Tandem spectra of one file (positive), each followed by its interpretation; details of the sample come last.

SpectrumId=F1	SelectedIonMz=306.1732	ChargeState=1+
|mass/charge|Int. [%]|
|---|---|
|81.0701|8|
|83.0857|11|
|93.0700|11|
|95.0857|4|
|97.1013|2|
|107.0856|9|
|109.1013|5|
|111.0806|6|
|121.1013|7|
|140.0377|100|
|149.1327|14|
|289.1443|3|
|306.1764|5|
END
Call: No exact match. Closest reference: FA 11:1 amide of taurine ([M+H]+ 292.1577), shifted by +14.0157 (+CH2). 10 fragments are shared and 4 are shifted. Formula C14H27NO4S, [M+H]+. Most simply one more CH2 (methylated form or homolog), position undetermined. The formula is firmer than the structure. tR 8.0 min.
Annotated peaks: 81.0701 C6H9+ | 83.0857 C6H11+ | 93.0700 C7H9+ | 95.0857 C7H11+ | 97.1013 C7H13+ | 107.0856 C8H11+ | 109.1013 C8H13+ | 111.0806 C7H11O+ | 121.1013 C9H13+ | 140.0377 C3H10NO3S+ | 149.1327 C11H17+ | 306.1764 precursor

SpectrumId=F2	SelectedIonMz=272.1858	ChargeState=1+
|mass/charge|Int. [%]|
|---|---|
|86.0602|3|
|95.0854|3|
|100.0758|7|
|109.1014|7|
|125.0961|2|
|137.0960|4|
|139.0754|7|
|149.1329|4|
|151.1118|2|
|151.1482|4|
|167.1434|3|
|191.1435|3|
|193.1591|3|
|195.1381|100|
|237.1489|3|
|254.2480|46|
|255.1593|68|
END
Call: Ion C14H26NO4+, likely [M+NH4]+ of C14H22O4; structure open. Confidence 0.95. tR 8.4 min.
Annotated peaks: 109.1014 C8H13+ | 139.0754 C8H11O2+ | 149.1329 C11H17+ | 151.1482 C11H19+ | 195.1381 C12H19O2+ (loss of C2H7NO2) | 255.1593 C14H23O4+ (loss of NH3)
Possible structures for C14H22O4 [M+NH4]+ (probability): CCC1(C(C)C)OC(=O)C(=C(C)OC(C)=O)C1C: 0.16 | CC(C)(C)CC(C)(C)C1=CC(=O)OC1CC(=O)O: 0.06 | CCC1(CC)OC(=O)C(=C(C)OC(C)=O)C1(C)C: 0.05 | something else: 0.73

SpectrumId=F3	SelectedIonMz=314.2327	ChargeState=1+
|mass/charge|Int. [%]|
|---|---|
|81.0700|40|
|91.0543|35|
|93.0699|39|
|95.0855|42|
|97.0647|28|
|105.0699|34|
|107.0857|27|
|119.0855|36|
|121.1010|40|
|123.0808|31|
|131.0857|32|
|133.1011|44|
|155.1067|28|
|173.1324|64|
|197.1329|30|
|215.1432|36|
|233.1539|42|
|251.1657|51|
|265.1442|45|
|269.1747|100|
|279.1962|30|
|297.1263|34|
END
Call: Ion C17H32NO4+, likely [M+NH4]+ of C17H28O4; structure open. Confidence 0.94. tR 8.5 min.
Annotated peaks: 81.0700 C6H9+ | 91.0543 C7H7+ | 93.0699 C7H9+ | 95.0855 C7H11+ | 97.0647 C6H9O+ | 105.0699 C8H9+ | 107.0857 C8H11+ | 119.0855 C9H11+ | 121.1010 C9H13+ | 123.0808 C8H11O+ | 131.0857 C10H11+ | 133.1011 C10H13+ | 155.1067 C9H15O2+ | 197.1329 C15H17+ | 215.1432 C15H19O+ (loss of C2H13NO3) | 233.1539 C15H21O2+ (loss of C2H11NO2) | 269.1747 C15H25O4+ (loss of C2H7N) | 279.1962 C17H27O3+ (loss of H2O + NH3)

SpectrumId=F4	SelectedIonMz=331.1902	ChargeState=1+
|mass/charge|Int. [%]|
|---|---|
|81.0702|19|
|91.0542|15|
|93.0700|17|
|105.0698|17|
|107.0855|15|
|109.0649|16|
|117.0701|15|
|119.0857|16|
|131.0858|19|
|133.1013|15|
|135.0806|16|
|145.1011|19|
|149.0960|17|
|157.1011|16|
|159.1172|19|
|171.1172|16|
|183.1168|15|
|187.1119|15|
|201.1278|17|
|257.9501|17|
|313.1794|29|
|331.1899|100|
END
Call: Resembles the [M+H]+ spectrum of 5-[2-(furan-3-yl)ethyl]-8a-(hydroxymethyl)-5,6-dimethyl-3,4,4a,6,7,8-hexahydronaphthalene-1-carboxylic acid (CC1CCC2(CO)C(C(=O)O)=CCCC2C1(C)CCc1ccoc1, m/z 333.2060); the precursor differs by -H2. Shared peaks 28, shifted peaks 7. Likely C20H26O4, observed as [M+H]+. The scaffold is a hypothesis. tR 8.6 min.
Annotated peaks: 81.0702 C6H9+ | 91.0542 C7H7+ | 93.0700 C7H9+ | 105.0698 C8H9+ | 107.0855 C8H11+ | 117.0701 C9H9+ | 119.0857 C9H11+ | 131.0858 C10H11+ | 133.1013 C10H13+ | 135.0806 C9H11O+ | 145.1011 C11H13+ | 149.0960 C10H13O+ | 157.1011 C12H13+ | 159.1172 C12H15+ | 171.1172 C13H15+ | 183.1168 C14H15+ | 313.1794 C20H25O3+ (loss of H2O) | 331.1899 precursor

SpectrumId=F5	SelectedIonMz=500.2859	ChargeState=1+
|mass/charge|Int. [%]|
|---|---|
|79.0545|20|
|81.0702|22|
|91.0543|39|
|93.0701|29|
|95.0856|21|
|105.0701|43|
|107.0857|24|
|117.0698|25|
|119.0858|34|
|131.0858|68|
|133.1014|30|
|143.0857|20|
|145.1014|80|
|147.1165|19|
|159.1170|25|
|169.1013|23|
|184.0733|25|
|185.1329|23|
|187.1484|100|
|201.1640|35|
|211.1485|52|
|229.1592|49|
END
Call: Ion C25H42NO9+, likely [M+NH4]+ of C25H38O9; structure open. Confidence 0.98. tR 8.8 min.
Annotated peaks: 79.0545 C6H7+ | 81.0702 C6H9+ | 91.0543 C7H7+ | 93.0701 C7H9+ | 95.0856 C7H11+ | 105.0701 C8H9+ | 107.0857 C8H11+ | 117.0698 C9H9+ | 119.0858 C9H11+ | 131.0858 C10H11+ | 133.1014 C10H13+ | 143.0857 C11H11+ | 145.1014 C11H13+ | 147.1165 C11H15+ | 159.1170 C12H15+ | 169.1013 C13H13+ | 184.0733 C9H12O4+• | 185.1329 C14H17+ | 187.1484 C14H19+ | 201.1640 C15H21+ | 211.1485 C16H19+ | 229.1592 C16H21O+

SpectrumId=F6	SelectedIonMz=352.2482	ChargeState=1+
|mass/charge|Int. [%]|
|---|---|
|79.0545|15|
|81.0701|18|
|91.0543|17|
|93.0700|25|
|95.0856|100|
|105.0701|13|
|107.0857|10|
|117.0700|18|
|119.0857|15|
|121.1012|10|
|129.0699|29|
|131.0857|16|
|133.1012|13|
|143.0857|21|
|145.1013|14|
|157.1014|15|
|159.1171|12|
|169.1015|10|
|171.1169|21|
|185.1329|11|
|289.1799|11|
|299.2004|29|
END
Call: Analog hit: Iloprost | CC#CCC(C)C(O)C=CC1C(O)CC2CC(=CCCCC(=O)O)CC21 | [M+NH4]+ | delta -26.0157 | -C2H2. 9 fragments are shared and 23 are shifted. Formula C20H30O4, [M+NH4]+. The formula is firmer than the structure. tR 9.0 min.
Annotated peaks: 79.0545 C6H7+ | 81.0701 C6H9+ | 91.0543 C7H7+ | 93.0700 C7H9+ | 95.0856 C7H11+ | 105.0701 C8H9+ | 107.0857 C8H11+ | 117.0700 C9H9+ | 119.0857 C9H11+ | 121.1012 C9H13+ | 129.0699 C10H9+ | 131.0857 C10H11+ | 133.1012 C10H13+ | 143.0857 C11H11+ | 145.1013 C11H13+ | 157.1014 C12H13+ | 159.1171 C12H15+ | 169.1015 C13H13+ | 171.1169 C13H15+ | 185.1329 C14H17+ | 299.2004 C20H27O2+ (loss of 2 H2O + NH3)

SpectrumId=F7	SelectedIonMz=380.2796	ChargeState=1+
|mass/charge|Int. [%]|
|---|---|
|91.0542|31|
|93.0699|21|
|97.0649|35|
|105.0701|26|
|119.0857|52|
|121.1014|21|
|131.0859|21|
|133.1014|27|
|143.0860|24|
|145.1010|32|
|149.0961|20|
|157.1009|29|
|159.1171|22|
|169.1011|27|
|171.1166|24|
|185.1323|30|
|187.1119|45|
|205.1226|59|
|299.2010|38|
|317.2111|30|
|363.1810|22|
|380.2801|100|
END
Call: The ion is C22H38NO4+. Confidence 1.00. tR 9.2 min.
Annotated peaks: 91.0542 C7H7+ | 93.0699 C7H9+ | 97.0649 C6H9O+ | 105.0701 C8H9+ | 119.0857 C9H11+ | 121.1014 C9H13+ | 131.0859 C10H11+ | 133.1014 C10H13+ | 143.0860 C11H11+ | 145.1010 C11H13+ | 149.0961 C10H13O+ | 157.1009 C12H13+ | 159.1171 C12H15+ | 169.1011 C13H13+ | 171.1166 C13H15+ | 185.1323 C14H17+ | 187.1119 C13H15O+ | 205.1226 C13H17O2+ | 299.2010 C20H27O2+ (loss of C2H11NO2) | 317.2111 C20H29O3+ (loss of C2H9NO) | 380.2801 precursor

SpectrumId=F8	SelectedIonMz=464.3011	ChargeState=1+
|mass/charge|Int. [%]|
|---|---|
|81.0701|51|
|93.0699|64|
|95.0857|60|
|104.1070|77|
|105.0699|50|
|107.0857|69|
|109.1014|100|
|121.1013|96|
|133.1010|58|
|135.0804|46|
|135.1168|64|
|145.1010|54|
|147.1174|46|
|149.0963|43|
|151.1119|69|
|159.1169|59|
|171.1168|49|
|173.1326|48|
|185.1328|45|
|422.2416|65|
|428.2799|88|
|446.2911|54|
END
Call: The ion is C26H42NO6+. Confidence 1.00. tR 9.4 min.
Annotated peaks: 81.0701 C6H9+ | 93.0699 C7H9+ | 95.0857 C7H11+ | 104.1070 C5H14NO+ | 105.0699 C8H9+ | 107.0857 C8H11+ | 109.1014 C8H13+ | 121.1013 C9H13+ | 133.1010 C10H13+ | 135.0804 C9H11O+ | 135.1168 C10H15+ | 145.1010 C11H13+ | 147.1174 C11H15+ | 149.0963 C10H13O+ | 151.1119 C10H15O+ | 159.1169 C12H15+ | 171.1168 C13H15+ | 173.1326 C13H17+ | 185.1328 C14H17+ | 428.2799 C26H38NO4+ (loss of 2 H2O) | 446.2911 C26H40NO5+ (loss of H2O)

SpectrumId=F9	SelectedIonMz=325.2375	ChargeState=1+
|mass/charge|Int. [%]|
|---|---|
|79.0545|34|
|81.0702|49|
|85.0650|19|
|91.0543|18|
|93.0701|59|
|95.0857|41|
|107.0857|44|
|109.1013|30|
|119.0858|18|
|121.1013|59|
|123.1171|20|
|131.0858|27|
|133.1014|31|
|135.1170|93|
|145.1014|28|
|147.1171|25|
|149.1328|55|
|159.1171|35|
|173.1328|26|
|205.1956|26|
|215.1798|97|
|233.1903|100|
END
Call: The ion is C19H33O4+. Confidence 1.00. tR 9.5 min.
Annotated peaks: 79.0545 C6H7+ | 81.0702 C6H9+ | 85.0650 C5H9O+ | 91.0543 C7H7+ | 93.0701 C7H9+ | 95.0857 C7H11+ | 107.0857 C8H11+ | 109.1013 C8H13+ | 119.0858 C9H11+ | 121.1013 C9H13+ | 123.1171 C9H15+ | 131.0858 C10H11+ | 133.1014 C10H13+ | 135.1170 C10H15+ | 145.1014 C11H13+ | 147.1171 C11H15+ | 149.1328 C11H17+ | 159.1171 C12H15+ | 173.1328 C13H17+ | 205.1956 C15H25+ | 215.1798 C16H23+ | 233.1903 C16H25O+ (loss of C3H8O3)

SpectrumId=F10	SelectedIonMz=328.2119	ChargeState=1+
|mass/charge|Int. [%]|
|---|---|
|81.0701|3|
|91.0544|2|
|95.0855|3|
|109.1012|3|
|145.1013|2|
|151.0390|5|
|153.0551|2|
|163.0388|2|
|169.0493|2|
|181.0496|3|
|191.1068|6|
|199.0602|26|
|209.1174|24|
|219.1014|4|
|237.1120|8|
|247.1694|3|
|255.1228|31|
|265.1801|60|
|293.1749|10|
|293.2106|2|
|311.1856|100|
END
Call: Ion C17H30NO5+, likely [M+NH4]+ of C17H26O5; structure open. Confidence 0.95. tR 9.7 min.
Annotated peaks: 151.0390 C8H7O3+ | 199.0602 C9H11O5+ | 209.1174 C12H17O3+ | 255.1228 C13H19O5+ (loss of C4H11N) | 265.1801 C16H25O3+ (loss of CH5NO2) | 293.1749 C17H25O4+ (loss of H2O + NH3) | 311.1856 C17H27O5+ (loss of NH3)

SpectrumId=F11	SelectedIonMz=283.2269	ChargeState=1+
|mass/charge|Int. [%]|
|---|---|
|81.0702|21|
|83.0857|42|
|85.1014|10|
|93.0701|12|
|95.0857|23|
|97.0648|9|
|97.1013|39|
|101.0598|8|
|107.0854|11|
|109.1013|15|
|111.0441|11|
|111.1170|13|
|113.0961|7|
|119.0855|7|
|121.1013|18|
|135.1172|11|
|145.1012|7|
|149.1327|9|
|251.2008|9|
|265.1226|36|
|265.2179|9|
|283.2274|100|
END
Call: The ion is C17H31O3+. Confidence 1.00. tR 9.8 min.
Annotated peaks: 81.0702 C6H9+ | 83.0857 C6H11+ | 85.1014 C6H13+ | 93.0701 C7H9+ | 95.0857 C7H11+ | 97.0648 C6H9O+ | 97.1013 C7H13+ | 101.0598 C5H9O2+ | 107.0854 C8H11+ | 109.1013 C8H13+ | 111.0441 C6H7O2+ | 111.1170 C8H15+ | 113.0961 C7H13O+ | 119.0855 C9H11+ | 121.1013 C9H13+ | 135.1172 C10H15+ | 145.1012 C11H13+ | 149.1327 C11H17+ | 251.2008 C16H27O2+ (loss of CH4O) | 283.2274 precursor

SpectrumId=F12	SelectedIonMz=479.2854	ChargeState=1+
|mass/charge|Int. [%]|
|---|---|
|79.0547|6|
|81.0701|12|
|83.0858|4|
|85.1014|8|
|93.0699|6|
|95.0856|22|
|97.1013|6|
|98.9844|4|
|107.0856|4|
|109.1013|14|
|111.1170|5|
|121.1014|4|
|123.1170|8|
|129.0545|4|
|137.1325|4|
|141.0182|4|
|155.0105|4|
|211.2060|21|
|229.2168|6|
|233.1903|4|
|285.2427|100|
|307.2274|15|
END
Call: Ion C23H43O10+, likely [M+H]+ of C23H42O10; structure open. Confidence 0.99. tR 9.9 min.
Annotated peaks: 79.0547 C6H7+ | 81.0701 C6H9+ | 83.0858 C6H11+ | 85.1014 C6H13+ | 93.0699 C7H9+ | 95.0856 C7H11+ | 97.1013 C7H13+ | 107.0856 C8H11+ | 109.1013 C8H13+ | 111.1170 C8H15+ | 121.1014 C9H13+ | 123.1170 C9H15+ | 211.2060 C14H27O+ | 229.2168 C14H29O2+ | 285.2427 C17H33O3+

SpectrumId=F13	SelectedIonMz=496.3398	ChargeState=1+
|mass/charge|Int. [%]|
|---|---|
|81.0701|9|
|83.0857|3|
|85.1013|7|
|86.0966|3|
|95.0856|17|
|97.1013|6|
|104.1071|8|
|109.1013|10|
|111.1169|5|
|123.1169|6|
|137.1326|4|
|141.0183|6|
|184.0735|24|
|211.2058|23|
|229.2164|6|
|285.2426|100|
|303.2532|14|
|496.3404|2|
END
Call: The ion is C24H51NO7P+. Class: Glycerophospholipids. Confidence 0.99. tR 10.0 min.
Annotated peaks: 81.0701 C6H9+ | 85.1013 C6H13+ | 95.0856 C7H11+ | 97.1013 C7H13+ | 104.1071 C5H14NO+ | 109.1013 C8H13+ | 111.1169 C8H15+ | 123.1169 C9H15+ | 141.0183 C6H5O4+ | 184.0735 C5H15NO4P+ | 211.2058 C14H27O+ | 229.2164 C14H29O2+ | 285.2426 C17H33O3+ | 303.2532 C17H35O4+ | 496.3404 precursor

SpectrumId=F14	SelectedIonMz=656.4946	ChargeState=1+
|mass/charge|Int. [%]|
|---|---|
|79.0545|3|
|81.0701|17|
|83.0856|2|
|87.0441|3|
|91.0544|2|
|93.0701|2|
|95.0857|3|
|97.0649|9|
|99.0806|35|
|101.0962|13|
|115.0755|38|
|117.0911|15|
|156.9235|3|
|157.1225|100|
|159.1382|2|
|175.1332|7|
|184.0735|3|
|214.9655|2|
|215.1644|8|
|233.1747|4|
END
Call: Ion C33H70NO11+, likely [M+NH4]+ of C33H66O11; structure open. Confidence 0.93. tR 10.4 min.
Annotated peaks: 81.0701 C6H9+ | 97.0649 C6H9O+ | 99.0806 C6H11O+ | 101.0962 C6H13O+ | 115.0755 C6H11O2+ | 117.0911 C6H13O2+ | 157.1225 C9H17O2+ | 175.1332 C9H19O3+ | 215.1644 C12H23O3+
Possible structures for C33H66O11 [M+NH4]+ (probability): C=CCOCC(C)OCC(C)OCC(C)OCC(C)OCC(C)OCC(C)OCC(C)OCC(C)OCC(C)OCC(C)O (in silico): 0.07 | C=CCOC(C)COC(C)COC(C)COC(C)COC(C)COC(C)COC(C)COC(C)COC(C)COC(C)CO (in silico): 0.04 | something else: 0.89

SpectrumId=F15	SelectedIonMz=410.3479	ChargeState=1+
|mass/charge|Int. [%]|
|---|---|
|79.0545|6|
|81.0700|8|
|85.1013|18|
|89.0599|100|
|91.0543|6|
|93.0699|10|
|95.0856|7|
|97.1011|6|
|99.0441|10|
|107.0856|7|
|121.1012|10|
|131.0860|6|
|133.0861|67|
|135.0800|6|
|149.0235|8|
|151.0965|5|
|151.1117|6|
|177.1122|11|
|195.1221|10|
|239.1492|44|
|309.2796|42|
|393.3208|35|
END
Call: Ion C21H48NO6+, likely [M+NH4]+ of C21H44O6; structure open. Confidence 0.92. tR 10.5 min.
Annotated peaks: 79.0545 C6H7+ | 81.0700 C6H9+ | 85.1013 C6H13+ | 91.0543 C7H7+ | 93.0699 C7H9+ | 95.0856 C7H11+ | 97.1011 C7H13+ | 99.0441 C5H7O2+ | 107.0856 C8H11+ | 121.1012 C9H13+ | 131.0860 C10H11+ | 135.0800 C9H11O+ | 151.0965 C6H15O4+ | 151.1117 C10H15O+ | 195.1221 C8H19O5+ | 239.1492 C10H23O6+ | 309.2796 C20H37O2+ | 393.3208 C21H45O6+ (loss of NH3)
Possible structures for C21H44O6 [M+NH4]+ (probability): 2-[2-[2-[2-(2-undecoxyethoxy)ethoxy]ethoxy]ethoxy]ethanol, CCCCCCCCCCCOCCOCCOCCOCCOCCO: 0.22 | CCCCCCCCCC(C)OCCOCCOCCOCCOCCO: 0.13 | something else: 0.65

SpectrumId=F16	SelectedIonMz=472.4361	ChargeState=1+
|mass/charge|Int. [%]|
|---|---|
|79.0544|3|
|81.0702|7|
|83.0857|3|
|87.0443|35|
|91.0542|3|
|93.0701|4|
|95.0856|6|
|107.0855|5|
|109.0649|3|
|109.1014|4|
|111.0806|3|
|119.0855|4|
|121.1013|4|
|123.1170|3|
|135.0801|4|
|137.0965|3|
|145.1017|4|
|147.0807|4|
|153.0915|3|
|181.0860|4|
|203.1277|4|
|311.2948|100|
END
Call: The ion is C28H58NO4+. Confidence 0.98. tR 10.6 min.
Annotated peaks: 81.0702 C6H9+ | 87.0443 C4H7O2+ | 93.0701 C7H9+ | 95.0856 C7H11+ | 107.0855 C8H11+ | 119.0855 C9H11+ | 203.1277 C10H19O4+ | 311.2948 C20H39O2+

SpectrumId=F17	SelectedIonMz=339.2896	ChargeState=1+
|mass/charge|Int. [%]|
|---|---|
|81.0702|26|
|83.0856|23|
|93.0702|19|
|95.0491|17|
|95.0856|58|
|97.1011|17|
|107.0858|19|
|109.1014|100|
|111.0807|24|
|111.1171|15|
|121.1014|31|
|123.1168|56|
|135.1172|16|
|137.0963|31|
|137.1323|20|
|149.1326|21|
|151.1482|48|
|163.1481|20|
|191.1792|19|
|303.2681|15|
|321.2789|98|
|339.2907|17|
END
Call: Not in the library, but it fragments like FA 20:2 offset by +30.0106 = +CH2O. 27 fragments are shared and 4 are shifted. Likely C21H38O3, observed as [M+H]+. The link is tentative. tR 10.7 min.
Annotated peaks: 81.0702 C6H9+ | 83.0856 C6H11+ | 93.0702 C7H9+ | 95.0856 C7H11+ | 97.1011 C7H13+ | 107.0858 C8H11+ | 109.1014 C8H13+ | 111.0807 C7H11O+ | 111.1171 C8H15+ | 121.1014 C9H13+ | 123.1168 C9H15+ | 135.1172 C10H15+ | 137.0963 C9H13O+ | 137.1323 C10H17+ | 149.1326 C11H17+ | 151.1482 C11H19+ | 163.1481 C12H19+ | 191.1792 C14H23+ | 303.2681 C21H35O+ (loss of 2 H2O) | 321.2789 C21H37O2+ (loss of H2O) | 339.2907 precursor

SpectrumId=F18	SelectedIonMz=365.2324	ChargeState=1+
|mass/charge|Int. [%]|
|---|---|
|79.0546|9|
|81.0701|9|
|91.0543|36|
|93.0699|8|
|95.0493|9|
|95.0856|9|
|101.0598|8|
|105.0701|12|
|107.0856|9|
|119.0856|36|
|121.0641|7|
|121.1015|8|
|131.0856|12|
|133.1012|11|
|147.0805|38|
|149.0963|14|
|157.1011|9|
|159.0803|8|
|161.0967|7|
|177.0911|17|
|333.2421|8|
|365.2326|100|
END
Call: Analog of 7-hydroxy-1,4a-dimethyl-9-oxo-7-propan-2-yl-2,3,4,4b,5,6,10,10a-octahydrophenanthrene-1-carboxylic acid (CC(C)C1(O)C=C2C(=O)CC3C(C)(C(=O)O)CCCC3(C)C2CC1); mass difference +30.0106, +CH2O. (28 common, 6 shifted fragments) That gives C21H32O5 ([M+H]+). The scaffold is a hypothesis. tR 10.7 min.
Annotated peaks: 79.0546 C6H7+ | 81.0701 C6H9+ | 91.0543 C7H7+ | 93.0699 C7H9+ | 95.0493 C6H7O+ | 95.0856 C7H11+ | 105.0701 C8H9+ | 107.0856 C8H11+ | 119.0856 C9H11+ | 121.0641 C8H9O+ | 121.1015 C9H13+ | 131.0856 C10H11+ | 133.1012 C10H13+ | 147.0805 C10H11O+ | 149.0963 C10H13O+ | 157.1011 C12H13+ | 159.0803 C11H11O+ | 161.0967 C11H13O+ | 177.0911 C11H13O2+ | 365.2326 precursor

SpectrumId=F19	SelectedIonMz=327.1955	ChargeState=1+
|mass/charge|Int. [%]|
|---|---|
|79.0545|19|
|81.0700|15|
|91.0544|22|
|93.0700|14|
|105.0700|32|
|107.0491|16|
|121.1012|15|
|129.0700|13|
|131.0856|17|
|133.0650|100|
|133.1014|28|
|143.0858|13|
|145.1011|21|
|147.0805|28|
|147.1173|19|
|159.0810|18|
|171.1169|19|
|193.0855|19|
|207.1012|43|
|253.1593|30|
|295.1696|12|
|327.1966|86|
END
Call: The ion is C21H27O3+. Confidence 1.00. tR 10.7 min.
Annotated peaks: 79.0545 C6H7+ | 81.0700 C6H9+ | 91.0544 C7H7+ | 93.0700 C7H9+ | 105.0700 C8H9+ | 107.0491 C7H7O+ | 121.1012 C9H13+ | 129.0700 C10H9+ | 131.0856 C10H11+ | 133.0650 C9H9O+ | 133.1014 C10H13+ | 143.0858 C11H11+ | 145.1011 C11H13+ | 147.0805 C10H11O+ | 147.1173 C11H15+ | 159.0810 C11H11O+ | 171.1169 C13H15+ | 193.0855 C11H13O3+ | 207.1012 C12H15O3+ | 253.1593 C18H21O+ (loss of C3H6O2) | 295.1696 C20H23O2+ (loss of CH4O) | 327.1966 precursor

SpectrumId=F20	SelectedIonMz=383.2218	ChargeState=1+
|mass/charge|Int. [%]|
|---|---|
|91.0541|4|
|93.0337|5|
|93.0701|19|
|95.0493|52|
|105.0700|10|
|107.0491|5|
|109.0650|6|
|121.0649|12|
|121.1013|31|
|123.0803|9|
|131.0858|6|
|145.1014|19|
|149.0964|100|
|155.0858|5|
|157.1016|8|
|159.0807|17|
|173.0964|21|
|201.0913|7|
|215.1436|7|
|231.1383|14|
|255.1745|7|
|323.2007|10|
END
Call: The ion is C24H31O4+. Confidence 0.94. tR 10.8 min.
Annotated peaks: 91.0541 C7H7+ | 93.0337 C6H5O+ | 93.0701 C7H9+ | 95.0493 C6H7O+ | 105.0700 C8H9+ | 107.0491 C7H7O+ | 109.0650 C7H9O+ | 121.0649 C8H9O+ | 121.1013 C9H13+ | 123.0803 C8H11O+ | 131.0858 C10H11+ | 145.1014 C11H13+ | 149.0964 C10H13O+ | 155.0858 C12H11+ | 157.1016 C12H13+ | 159.0807 C11H11O+ | 173.0964 C12H13O+ | 201.0913 C13H13O2+ | 215.1436 C15H19O+ | 231.1383 C15H19O2+ | 255.1745 C18H23O+ | 323.2007 C22H27O2+ (loss of C2H4O2)

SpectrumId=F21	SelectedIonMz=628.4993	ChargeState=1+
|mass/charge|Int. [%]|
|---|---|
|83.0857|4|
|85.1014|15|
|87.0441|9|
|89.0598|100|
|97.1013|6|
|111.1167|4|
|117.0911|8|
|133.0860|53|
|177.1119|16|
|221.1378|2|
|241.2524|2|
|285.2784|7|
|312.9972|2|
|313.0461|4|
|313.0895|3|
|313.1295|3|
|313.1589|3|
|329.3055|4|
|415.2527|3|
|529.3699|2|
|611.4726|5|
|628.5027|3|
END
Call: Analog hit: Polidocanol | CCCCCCCCCCCCOCCOCCOCCOCCOCCOCCOCCOCCOCCO | [M+NH4]+ | delta +28.0313 | +C2H4. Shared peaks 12, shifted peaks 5. That gives C32H66O10 ([M+NH4]+). Likely change: C2H4 more (chain two carbons longer, or two methyls). Treat the relationship as a lead only. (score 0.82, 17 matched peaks). tR 11.1 min.
Annotated peaks: 83.0857 C6H11+ | 85.1014 C6H13+ | 87.0441 C4H7O2+ | 89.0598 C4H9O2+ | 97.1013 C7H13+ | 111.1167 C8H15+ | 117.0911 C6H13O2+ | 133.0860 C6H13O3+ | 177.1119 C8H17O4+ | 221.1378 C10H21O5+ | 241.2524 C16H33O+ | 285.2784 C18H37O2+ | 329.3055 C20H41O3+ | 611.4726 C32H67O10+ (loss of NH3) | 628.5027 precursor

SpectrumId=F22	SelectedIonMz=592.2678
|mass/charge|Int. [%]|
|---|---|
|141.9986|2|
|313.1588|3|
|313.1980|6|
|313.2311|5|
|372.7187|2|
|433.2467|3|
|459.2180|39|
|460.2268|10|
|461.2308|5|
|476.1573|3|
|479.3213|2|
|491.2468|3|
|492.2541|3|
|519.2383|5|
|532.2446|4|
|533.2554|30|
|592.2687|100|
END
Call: No confident match or formula. tR 11.2 min.

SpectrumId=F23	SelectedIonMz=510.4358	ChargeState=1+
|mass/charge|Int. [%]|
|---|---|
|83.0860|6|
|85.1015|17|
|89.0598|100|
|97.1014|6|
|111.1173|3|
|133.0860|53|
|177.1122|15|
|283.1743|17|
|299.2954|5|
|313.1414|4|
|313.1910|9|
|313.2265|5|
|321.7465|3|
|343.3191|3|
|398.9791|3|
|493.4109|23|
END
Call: Ion C27H60NO7+, likely [M+NH4]+ of C27H56O7; structure open. Class: Organooxygen compounds. Confidence 0.97. tR 11.4 min.
Annotated peaks: 83.0860 C6H11+ | 85.1015 C6H13+ | 97.1014 C7H13+ | 493.4109 C27H57O7+ (loss of NH3)
Possible structures for C27H56O7 [M+NH4]+ (probability): CCCCCCCCCCCCCCCOCCOCCOCCOCCOCCOCCO: 0.50 | something else: 0.50

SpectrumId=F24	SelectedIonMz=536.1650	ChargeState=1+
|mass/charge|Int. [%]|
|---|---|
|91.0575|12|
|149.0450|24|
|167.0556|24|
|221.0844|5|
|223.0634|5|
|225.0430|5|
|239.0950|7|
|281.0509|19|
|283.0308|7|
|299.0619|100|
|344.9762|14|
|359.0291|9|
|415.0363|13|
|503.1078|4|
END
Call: Not annotated. tR 12.0 min.

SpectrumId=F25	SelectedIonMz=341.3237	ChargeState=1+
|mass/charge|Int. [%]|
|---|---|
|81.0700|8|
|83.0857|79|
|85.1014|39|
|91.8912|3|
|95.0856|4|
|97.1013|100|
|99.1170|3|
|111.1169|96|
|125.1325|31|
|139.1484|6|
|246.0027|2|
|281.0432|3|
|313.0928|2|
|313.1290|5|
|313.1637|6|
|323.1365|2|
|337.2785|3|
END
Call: Ion C22H45S+, likely [M+H]+ of C22H44S; structure open. Confidence 0.84. tR 12.6 min.
Annotated peaks: 81.0700 C6H9+ | 83.0857 C6H11+ | 85.1014 C6H13+ | 97.1013 C7H13+ | 111.1169 C8H15+ | 125.1325 C9H17+ | 139.1484 C10H19+

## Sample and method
Source given for the study: Ocean Environmental Samples
Instrument: Q Exactive
Method: Q Exactive
Dataset: 220420 EcoHABMBARI0421 EnvMetabOrbi
